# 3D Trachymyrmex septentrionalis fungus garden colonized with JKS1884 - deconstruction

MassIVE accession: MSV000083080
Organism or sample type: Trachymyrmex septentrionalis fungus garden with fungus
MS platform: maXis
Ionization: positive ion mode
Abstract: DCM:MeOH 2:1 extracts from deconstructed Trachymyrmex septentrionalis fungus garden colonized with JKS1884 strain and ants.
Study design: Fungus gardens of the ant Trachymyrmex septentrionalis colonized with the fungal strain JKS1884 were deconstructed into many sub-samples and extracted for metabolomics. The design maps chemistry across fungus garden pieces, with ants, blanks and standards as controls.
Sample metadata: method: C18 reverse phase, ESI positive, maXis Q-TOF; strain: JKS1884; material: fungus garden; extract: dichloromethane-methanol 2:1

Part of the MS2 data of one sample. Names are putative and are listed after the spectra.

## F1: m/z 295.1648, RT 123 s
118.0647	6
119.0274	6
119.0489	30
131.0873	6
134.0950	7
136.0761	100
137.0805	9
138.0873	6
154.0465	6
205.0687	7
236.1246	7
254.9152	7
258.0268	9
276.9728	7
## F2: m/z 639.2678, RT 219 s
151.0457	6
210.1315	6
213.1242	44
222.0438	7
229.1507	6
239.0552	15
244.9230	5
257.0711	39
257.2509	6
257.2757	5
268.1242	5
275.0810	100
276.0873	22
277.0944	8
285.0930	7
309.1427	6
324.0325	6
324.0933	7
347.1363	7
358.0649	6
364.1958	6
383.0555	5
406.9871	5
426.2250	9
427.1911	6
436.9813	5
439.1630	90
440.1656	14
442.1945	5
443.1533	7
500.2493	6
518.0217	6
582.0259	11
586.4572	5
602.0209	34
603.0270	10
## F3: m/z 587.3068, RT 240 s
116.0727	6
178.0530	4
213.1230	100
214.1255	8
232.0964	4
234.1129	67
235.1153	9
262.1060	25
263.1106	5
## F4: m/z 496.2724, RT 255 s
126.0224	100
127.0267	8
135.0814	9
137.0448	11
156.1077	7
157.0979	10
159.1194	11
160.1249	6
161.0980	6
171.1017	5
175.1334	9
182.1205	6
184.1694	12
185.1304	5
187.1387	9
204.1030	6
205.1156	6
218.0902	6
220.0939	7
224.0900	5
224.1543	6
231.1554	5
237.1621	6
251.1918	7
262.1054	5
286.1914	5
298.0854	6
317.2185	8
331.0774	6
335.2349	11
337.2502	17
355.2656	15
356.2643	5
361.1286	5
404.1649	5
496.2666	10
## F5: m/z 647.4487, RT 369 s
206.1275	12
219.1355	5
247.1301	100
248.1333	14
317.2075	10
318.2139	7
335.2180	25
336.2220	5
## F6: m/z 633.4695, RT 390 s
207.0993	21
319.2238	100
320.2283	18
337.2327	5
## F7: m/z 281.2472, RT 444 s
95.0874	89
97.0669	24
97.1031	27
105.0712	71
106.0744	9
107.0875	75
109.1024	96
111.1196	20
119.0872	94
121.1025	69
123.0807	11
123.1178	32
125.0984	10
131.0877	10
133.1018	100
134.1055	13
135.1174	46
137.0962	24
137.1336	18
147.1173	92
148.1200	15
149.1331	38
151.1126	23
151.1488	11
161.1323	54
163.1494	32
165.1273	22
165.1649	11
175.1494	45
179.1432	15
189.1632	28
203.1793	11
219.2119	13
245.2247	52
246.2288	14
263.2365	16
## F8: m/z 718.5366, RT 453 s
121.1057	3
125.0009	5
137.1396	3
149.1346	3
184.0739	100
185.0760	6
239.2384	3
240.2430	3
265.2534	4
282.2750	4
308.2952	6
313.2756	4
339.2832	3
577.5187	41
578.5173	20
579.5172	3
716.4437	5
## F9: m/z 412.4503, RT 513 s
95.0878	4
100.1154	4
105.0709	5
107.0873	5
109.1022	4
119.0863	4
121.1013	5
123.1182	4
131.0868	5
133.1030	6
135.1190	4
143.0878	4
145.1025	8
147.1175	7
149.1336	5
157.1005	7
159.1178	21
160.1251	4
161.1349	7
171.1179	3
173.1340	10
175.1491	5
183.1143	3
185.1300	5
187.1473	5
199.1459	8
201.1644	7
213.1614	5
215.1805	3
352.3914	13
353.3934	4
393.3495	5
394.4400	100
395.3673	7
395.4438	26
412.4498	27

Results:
F1 (295.1648): [M+H]+ of C15H22N2O4: H-Tyr-Leu-OH, CC(C)CC(NC(=O)C(N)Cc1ccc(O)cc1)C(=O)O, or an isomer much like it.
Ranked candidates for C15H22N2O4 [M+H]+: H-Tyr-Leu-OH, CC(C)CC(NC(=O)C(N)Cc1ccc(O)cc1)C(=O)O (38%); H-Tyr-Ile-OH, CCC(C)C(NC(=O)C(N)Cc1ccc(O)cc1)C(=O)O (9%); none of these (53%)
Assigned peaks: 118.0647 C8H8N+ (loss of C7H15NO4); 119.0489 C8H7O+ (loss of C7H16N2O3); 136.0761 C8H10NO+ (loss of C7H13NO3)
F2 (639.2678): Level 4: C35H37F3N2O6 | [M+H]+.
Assigned peaks: 210.1315 C9H18F2NO2+; 229.1507 C12H19F2N2+; 239.0552 C11H11O6+; 257.0711 C17H9N2O+; 277.0944 C15H12F3N2+; 383.0555 C21H10F3O4+; 439.1630 C25H22F3N2O2+
F3 (587.3068): Composition C30H43N4O8+; not identified further. This ion alone may not settle the call.
Assigned peaks: 213.1230 C10H17N2O3+; 234.1129 C13H16NO3+
F4 (496.2724): Composition C26H42NO6S+; not identified further. Likely class: Steroids and steroid derivatives. (p = 0.97).
Ranked candidates for C26H43NO7S [M+H-H2O]+: 7-oxo-taurodeoxycholate, CC(CCC(=O)NCCS(=O)(=O)O)C1CCC2C3C(=O)CC4CC(O)CCC4(C)C3CC(O)C12C (14%); none of these (86%)
Assigned peaks: 126.0224 C2H8NO3S+; 135.0814 C9H11O+; 137.0448 C4H9O5+; 171.1017 C9H15O3+; 175.1334 C9H19O3+; 184.1694 C11H22NO+; 204.1030 C12H14NO2+; 355.2656 C24H35O2+ (loss of C2H7NO4S); 356.2643 C20H38NO2S+ (loss of C6H4O4)
F5 (647.4487): Composition C36H64NaO8+; not identified further.
Assigned peaks: 219.1355 C12H20NaO2+; 247.1301 C13H20NaO3+
F6 (633.4695): No confident match or formula.
F7 (281.2472): Composition C18H33O2+; not identified further. This ion alone may not settle the call. (p = 0.98).
Assigned peaks: 109.1024 C8H13+ (loss of C10H20O2); 121.1025 C9H13+ (loss of C9H20O2); 123.0807 C8H11O+ (loss of C10H22O); 123.1178 C9H15+ (loss of C9H18O2); 133.1018 C10H13+ (loss of C8H20O2); 135.1174 C10H15+ (loss of C8H18O2); 137.0962 C9H13O+ (loss of C9H20O); 137.1336 C10H17+ (loss of C8H16O2); 147.1173 C11H15+ (loss of C7H18O2); 149.1331 C11H17+ (loss of C7H16O2); 151.1126 C10H15O+ (loss of C8H18O); 151.1488 C11H19+ (loss of C7H14O2); 163.1494 C12H19+ (loss of C6H14O2); 165.1273 C11H17O+ (loss of C7H16O); 165.1649 C12H21+ (loss of C6H12O2); 179.1432 C12H19O+ (loss of C6H14O); 203.1793 C15H23+ (loss of C3H10O2); 219.2119 C16H27+ (loss of C2H6O2); 263.2365 C18H31O+ (loss of H2O)
F8 (718.5366): Composition C39H77NO8P+; not identified further. Likely class: Glycerophospholipids. (p = 1.00).
Assigned peaks: 125.0009 C2H6O4P+; 184.0739 C5H15NO4P+; 308.2952 C20H38NO+; 577.5187 C37H69O4+ (loss of C2H8NO4P); 578.5173 C36H68NO4+ (loss of C3H9O4P)
F9 (412.4503): Composition C27H58NO+; not identified further.
Assigned peaks: 109.1022 C8H13+; 394.4400 C27H56N+ (loss of H2O); 412.4498 C27H58NO+ (precursor)
